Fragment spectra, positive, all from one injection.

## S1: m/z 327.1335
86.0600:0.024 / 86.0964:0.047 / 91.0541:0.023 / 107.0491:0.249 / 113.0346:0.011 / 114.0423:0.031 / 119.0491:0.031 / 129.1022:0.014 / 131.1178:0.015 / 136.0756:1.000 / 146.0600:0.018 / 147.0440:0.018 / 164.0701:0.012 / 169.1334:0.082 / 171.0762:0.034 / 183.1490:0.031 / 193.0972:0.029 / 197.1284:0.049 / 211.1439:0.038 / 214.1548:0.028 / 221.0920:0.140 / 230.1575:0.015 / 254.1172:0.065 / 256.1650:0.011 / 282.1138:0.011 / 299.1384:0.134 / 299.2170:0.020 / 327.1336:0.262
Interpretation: The ion is C18H19N2O4+. Likely class: Carboxylic acids and derivatives. (p = 1.00). Eluted at 94 s.
Peaks:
- m/z 86.0964 C5H12N+
- m/z 107.0491 C7H7O+
- m/z 136.0756 C8H10NO+
- m/z 221.0920 C11H13N2O3+
- m/z 254.1172 C16H16NO2+ loss of C2H3NO2
- m/z 299.1384 C17H19N2O3+ loss of CO
- m/z 327.1336 precursor

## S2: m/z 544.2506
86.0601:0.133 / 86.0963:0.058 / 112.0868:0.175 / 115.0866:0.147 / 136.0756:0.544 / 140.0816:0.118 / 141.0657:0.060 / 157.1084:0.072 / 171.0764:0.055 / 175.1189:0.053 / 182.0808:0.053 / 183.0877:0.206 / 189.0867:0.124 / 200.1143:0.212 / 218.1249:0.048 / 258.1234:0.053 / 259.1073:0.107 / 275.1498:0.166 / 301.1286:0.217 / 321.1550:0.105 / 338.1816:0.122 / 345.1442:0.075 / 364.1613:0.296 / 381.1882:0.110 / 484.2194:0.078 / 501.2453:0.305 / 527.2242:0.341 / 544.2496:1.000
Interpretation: C25H34N7O7+; most likely C25H33N7O7 as [M+H]+. No structure assigned. Likely class: Polypeptides. (p = 0.99). Eluted at 100 s.
Peaks:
- m/z 86.0601 C4H8NO+
- m/z 86.0963 C5H12N+
- m/z 112.0868 C5H10N3+
- m/z 115.0866 C5H11N2O+
- m/z 136.0756 C8H10NO+
- m/z 140.0816 C6H10N3O+
- m/z 141.0657 C6H9N2O2+
- m/z 157.1084 C6H13N4O+
- m/z 171.0764 C7H11N2O3+
- m/z 175.1189 C6H15N4O2+
- m/z 182.0808 C9H12NO3+
- m/z 183.0877 C7H11N4O2+
- m/z 189.0867 C7H13N2O4+
- m/z 200.1143 C7H14N5O2+
- m/z 218.1249 C7H16N5O3+
- m/z 258.1234 C14H16N3O2+
- m/z 259.1073 C14H15N2O3+
- m/z 321.1550 C15H21N4O4+
- m/z 338.1816 C15H24N5O4+
- m/z 345.1442 C18H21N2O5+
- m/z 364.1613 C16H22N5O5+
- m/z 381.1882 C16H25N6O5+
- m/z 484.2194 C24H30N5O6+ loss of CH4N2O
- m/z 501.2453 C24H33N6O6+ loss of HNCO
- m/z 527.2242 C25H31N6O7+ loss of NH3
- m/z 544.2496 precursor
Possible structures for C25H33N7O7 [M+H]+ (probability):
- N=C(N)NCCCC(NC(N)=O)C(=O)NC(Cc1ccc(O)cc1)C(=O)NC(Cc1ccc(O)cc1)C(=O)O (in silico) 15%
- none of these 85%

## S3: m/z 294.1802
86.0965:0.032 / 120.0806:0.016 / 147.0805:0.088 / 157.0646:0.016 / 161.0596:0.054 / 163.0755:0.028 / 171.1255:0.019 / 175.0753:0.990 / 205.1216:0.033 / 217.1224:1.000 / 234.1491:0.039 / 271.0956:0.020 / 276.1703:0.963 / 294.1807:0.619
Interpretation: Level 4: C15H24N3O3+. Eluted at 112 s.
Peaks:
- m/z 147.0805 C10H11O+
- m/z 161.0596 C10H9O2+
- m/z 175.0753 C11H11O2+
- m/z 217.1224 C14H17O2+ loss of CH7N3O
- m/z 276.1703 C15H22N3O2+ loss of H2O
- m/z 294.1807 precursor

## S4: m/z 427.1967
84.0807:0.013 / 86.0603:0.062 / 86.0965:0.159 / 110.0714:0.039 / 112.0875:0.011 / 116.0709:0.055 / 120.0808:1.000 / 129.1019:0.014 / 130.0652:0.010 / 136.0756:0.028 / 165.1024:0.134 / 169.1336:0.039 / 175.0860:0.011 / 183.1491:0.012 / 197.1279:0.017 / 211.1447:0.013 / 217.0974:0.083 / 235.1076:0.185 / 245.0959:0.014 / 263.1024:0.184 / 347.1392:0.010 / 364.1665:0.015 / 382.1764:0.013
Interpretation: C22H27N4O5+; most likely C22H26N4O5 as [M+H]+. No structure assigned. (p = 0.97). Eluted at 134 s.
Peaks:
- m/z 86.0603 C4H8NO+
- m/z 86.0965 C5H12N+
- m/z 116.0709 C5H10NO2+
- m/z 120.0808 C8H10N+
- m/z 165.1024 C9H13N2O+
- m/z 217.0974 C12H13N2O2+
- m/z 235.1076 C12H15N2O3+
- m/z 263.1024 C13H15N2O4+
Possible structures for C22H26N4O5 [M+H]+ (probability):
- NC(=O)C(Cc1ccccc1)NC(=O)C(CC(=O)O)NC(=O)C(N)Cc1ccccc1 (in silico) 17%
- none of these 83%

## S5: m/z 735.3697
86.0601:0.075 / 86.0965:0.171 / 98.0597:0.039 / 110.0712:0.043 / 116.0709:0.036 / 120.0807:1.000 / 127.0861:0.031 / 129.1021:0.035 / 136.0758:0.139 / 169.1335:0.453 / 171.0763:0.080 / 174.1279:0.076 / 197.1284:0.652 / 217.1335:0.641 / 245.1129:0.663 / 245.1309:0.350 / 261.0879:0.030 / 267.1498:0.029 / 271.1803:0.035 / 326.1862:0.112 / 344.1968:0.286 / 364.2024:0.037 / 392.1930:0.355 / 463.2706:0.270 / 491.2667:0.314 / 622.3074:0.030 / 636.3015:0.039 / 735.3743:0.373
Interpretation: C38H51N6O9+; most likely C38H50N6O9 as [M+H]+. No structure assigned. (p = 0.98). Eluted at 163 s.
Peaks:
- m/z 86.0601 C4H8NO+
- m/z 86.0965 C5H12N+
- m/z 110.0712 C5H8N3+
- m/z 120.0807 C8H10N+
- m/z 136.0758 C8H10NO+
- m/z 169.1335 C9H17N2O+
- m/z 171.0763 C7H11N2O3+
- m/z 174.1279 C12H16N+
- m/z 197.1284 C10H17N2O2+
- m/z 217.1335 C13H17N2O+
- m/z 245.1129 C10H17N2O5+
- m/z 326.1862 C19H24N3O2+
- m/z 344.1968 C19H26N3O3+
- m/z 735.3743 precursor
Possible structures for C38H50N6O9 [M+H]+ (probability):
- CC(C)C(N)C(=O)N1CCCC1C(=O)NC(Cc1ccccc1)C(=O)NC(Cc1ccccc1)C(=O)N1CCCC1C(=O)NC(CCC(=O)O)C(=O)O (in silico) 18%
- none of these 82%

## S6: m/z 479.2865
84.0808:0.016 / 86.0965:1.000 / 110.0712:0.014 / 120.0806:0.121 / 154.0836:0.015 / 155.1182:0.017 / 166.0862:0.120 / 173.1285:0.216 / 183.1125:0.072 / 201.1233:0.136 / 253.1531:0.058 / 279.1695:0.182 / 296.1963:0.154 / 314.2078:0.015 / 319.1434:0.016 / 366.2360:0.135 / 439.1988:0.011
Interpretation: C24H39N4O6+; most likely C24H38N4O6 as [M+H]+. No structure assigned. Likely class: Polypeptides. (p = 0.97). Eluted at 166 s.
Peaks:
- m/z 86.0965 C5H12N+
- m/z 120.0806 C8H10N+
- m/z 166.0862 C9H12NO2+
- m/z 173.1285 C8H17N2O2+
- m/z 183.1125 C9H15N2O2+
- m/z 201.1233 C9H17N2O3+
- m/z 279.1695 C15H23N2O3+
- m/z 296.1963 C15H26N3O3+

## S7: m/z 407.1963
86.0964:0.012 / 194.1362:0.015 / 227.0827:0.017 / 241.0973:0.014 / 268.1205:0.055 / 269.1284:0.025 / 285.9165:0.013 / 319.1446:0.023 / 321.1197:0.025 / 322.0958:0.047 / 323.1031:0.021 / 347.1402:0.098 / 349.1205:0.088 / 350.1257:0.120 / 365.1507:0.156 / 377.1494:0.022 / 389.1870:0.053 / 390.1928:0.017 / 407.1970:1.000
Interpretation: The ion is C24H27N2O4+. (p = 0.98). Eluted at 206 s.
Peaks:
- m/z 86.0964 C5H12N+
- m/z 241.0973 C14H13N2O2+
- m/z 268.1205 C16H16N2O2+•
- m/z 269.1284 C16H17N2O2+
- m/z 319.1446 C20H19N2O2+ loss of C4H8O2
- m/z 322.0958 C18H14N2O4+•
- m/z 323.1031 C18H15N2O4+ loss of C6H12
- m/z 347.1402 C21H19N2O3+ loss of C3H8O
- m/z 350.1257 C20H18N2O4+•
- m/z 365.1507 C21H21N2O4+ loss of C3H6
- m/z 377.1494 C22H21N2O4+ loss of C2H6
- m/z 389.1870 C24H25N2O3+ loss of H2O
- m/z 407.1970 precursor

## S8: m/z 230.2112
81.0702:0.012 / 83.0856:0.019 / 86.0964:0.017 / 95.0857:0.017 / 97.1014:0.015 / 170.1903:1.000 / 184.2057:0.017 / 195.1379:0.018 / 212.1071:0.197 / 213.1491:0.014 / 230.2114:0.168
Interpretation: C13H28NO2+; most likely C13H27NO2 as [M+H]+. No structure assigned. Likely class: Carboxylic acids and derivatives. (p = 0.96). Eluted at 217 s.
Peaks:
- m/z 170.1903 C11H24N+ loss of C2H4O2
- m/z 230.2114 precursor

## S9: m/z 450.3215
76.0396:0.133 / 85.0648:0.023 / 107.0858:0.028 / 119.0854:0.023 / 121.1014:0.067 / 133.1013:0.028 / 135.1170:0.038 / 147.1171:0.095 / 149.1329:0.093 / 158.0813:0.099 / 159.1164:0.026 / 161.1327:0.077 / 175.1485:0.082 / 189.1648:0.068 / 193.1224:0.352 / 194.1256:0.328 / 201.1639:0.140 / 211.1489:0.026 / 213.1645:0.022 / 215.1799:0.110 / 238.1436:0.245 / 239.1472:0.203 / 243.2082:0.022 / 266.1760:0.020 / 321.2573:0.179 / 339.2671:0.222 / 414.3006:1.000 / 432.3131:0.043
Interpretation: Glycoursodeoxycholic acid, CC(CCC(=O)NCC(=O)O)C1CCC2C3C(O)CC4CC(O)CCC4(C)C3CCC12C or a close isomer (C26H43NO5, [M+H]+). Likely class: Steroids and steroid derivatives. (p = 0.93). Eluted at 243 s.
Peaks:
- m/z 76.0396 C2H6NO2+
- m/z 121.1014 C9H13+
- m/z 147.1171 C11H15+
- m/z 149.1329 C11H17+
- m/z 158.0813 C7H12NO3+
- m/z 161.1327 C12H17+
- m/z 175.1485 C13H19+
- m/z 193.1224 C12H17O2+
- m/z 201.1639 C15H21+
- m/z 215.1799 C16H23+
- m/z 238.1436 C13H20NO3+
- m/z 321.2573 C24H33+
- m/z 339.2671 C24H35O+
- m/z 414.3006 C26H40NO3+ loss of 2 H2O

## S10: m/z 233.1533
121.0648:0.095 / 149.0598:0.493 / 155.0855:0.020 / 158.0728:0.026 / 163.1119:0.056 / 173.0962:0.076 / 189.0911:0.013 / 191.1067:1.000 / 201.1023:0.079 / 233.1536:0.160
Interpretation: The ion is C15H21O2+. (p = 1.00). Eluted at 251 s.
Peaks:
- m/z 121.0648 C8H9O+
- m/z 149.0598 C9H9O2+ loss of C6H12
- m/z 163.1119 C11H15O+ loss of C4H6O
- m/z 173.0962 C12H13O+ loss of C3H8O
- m/z 191.1067 C12H15O2+ loss of C3H6
- m/z 233.1536 precursor

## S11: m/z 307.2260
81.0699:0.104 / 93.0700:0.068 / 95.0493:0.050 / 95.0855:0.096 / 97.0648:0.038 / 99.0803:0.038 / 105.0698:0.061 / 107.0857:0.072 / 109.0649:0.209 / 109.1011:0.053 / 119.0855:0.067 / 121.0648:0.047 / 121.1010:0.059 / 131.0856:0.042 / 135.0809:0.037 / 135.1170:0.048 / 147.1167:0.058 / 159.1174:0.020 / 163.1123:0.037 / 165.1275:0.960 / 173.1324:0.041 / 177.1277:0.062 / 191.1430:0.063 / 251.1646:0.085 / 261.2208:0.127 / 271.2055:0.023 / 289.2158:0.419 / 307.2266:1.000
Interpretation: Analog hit: FA 18:3;O | [M+H-H2O]+ | delta +30.0106 | +CH2O. That gives C19H31O3+. The formula is firmer than the structure. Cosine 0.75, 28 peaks. Eluted at 298 s.
Peaks:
- m/z 81.0699 C6H9+
- m/z 93.0700 C7H9+
- m/z 95.0855 C7H11+
- m/z 105.0698 C8H9+
- m/z 107.0857 C8H11+
- m/z 109.0649 C7H9O+
- m/z 109.1011 C8H13+
- m/z 119.0855 C9H11+
- m/z 121.0648 C8H9O+
- m/z 121.1010 C9H13+
- m/z 131.0856 C10H11+
- m/z 135.0809 C9H11O+
- m/z 135.1170 C10H15+
- m/z 147.1167 C11H15+
- m/z 159.1174 C12H15+
- m/z 163.1123 C11H15O+
- m/z 165.1275 C11H17O+
- m/z 173.1324 C13H17+
- m/z 177.1277 C12H17O+
- m/z 191.1430 C13H19O+
- m/z 251.1646 C15H23O3+ loss of C4H8
- m/z 261.2208 C18H29O+ loss of CH2O2
- m/z 271.2055 C19H27O+ loss of 2 H2O
- m/z 289.2158 C19H29O2+ loss of H2O
- m/z 307.2266 precursor

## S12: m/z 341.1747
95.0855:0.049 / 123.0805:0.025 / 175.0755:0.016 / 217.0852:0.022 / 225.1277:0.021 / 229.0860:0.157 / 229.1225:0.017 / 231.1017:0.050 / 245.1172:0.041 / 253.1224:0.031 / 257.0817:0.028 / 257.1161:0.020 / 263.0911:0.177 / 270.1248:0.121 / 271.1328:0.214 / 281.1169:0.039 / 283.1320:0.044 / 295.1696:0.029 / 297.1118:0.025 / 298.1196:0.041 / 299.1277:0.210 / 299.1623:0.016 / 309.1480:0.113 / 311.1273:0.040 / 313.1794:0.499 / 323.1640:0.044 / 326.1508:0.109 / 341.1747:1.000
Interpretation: The ion is C21H25O4+. (p = 1.00). Eluted at 305 s.
Peaks:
- m/z 95.0855 C7H11+
- m/z 123.0805 C8H11O+
- m/z 217.0852 C13H13O3+
- m/z 225.1277 C16H17O+
- m/z 229.0860 C14H13O3+
- m/z 231.1017 C14H15O3+
- m/z 245.1172 C15H17O3+ loss of C6H8O
- m/z 253.1224 C17H17O2+ loss of C4H8O2
- m/z 257.0817 C15H13O4+ loss of C6H12
- m/z 270.1248 C17H18O3+•
- m/z 271.1328 C17H19O3+ loss of C4H6O
- m/z 281.1169 C18H17O3+ loss of C3H8O
- m/z 283.1320 C18H19O3+ loss of C3H6O
- m/z 295.1696 C20H23O2+ loss of CH2O2
- m/z 297.1118 C18H17O4+ loss of C3H8
- m/z 299.1277 C18H19O4+ loss of C3H6
- m/z 309.1480 C20H21O3+ loss of CH4O
- m/z 311.1273 C19H19O4+ loss of C2H6
- m/z 313.1794 C20H25O3+ loss of CO
- m/z 323.1640 C21H23O3+ loss of H2O
- m/z 326.1508 C20H22O4+•
- m/z 341.1747 precursor

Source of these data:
Sample origin: Homo sapiens
MS platform: Q Exactive
Clinical group: no disease reported
Material: tooth powder
Method: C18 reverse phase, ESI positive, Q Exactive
Extract: methanol-water (1:1)
Dataset: phase2 1000 teeth
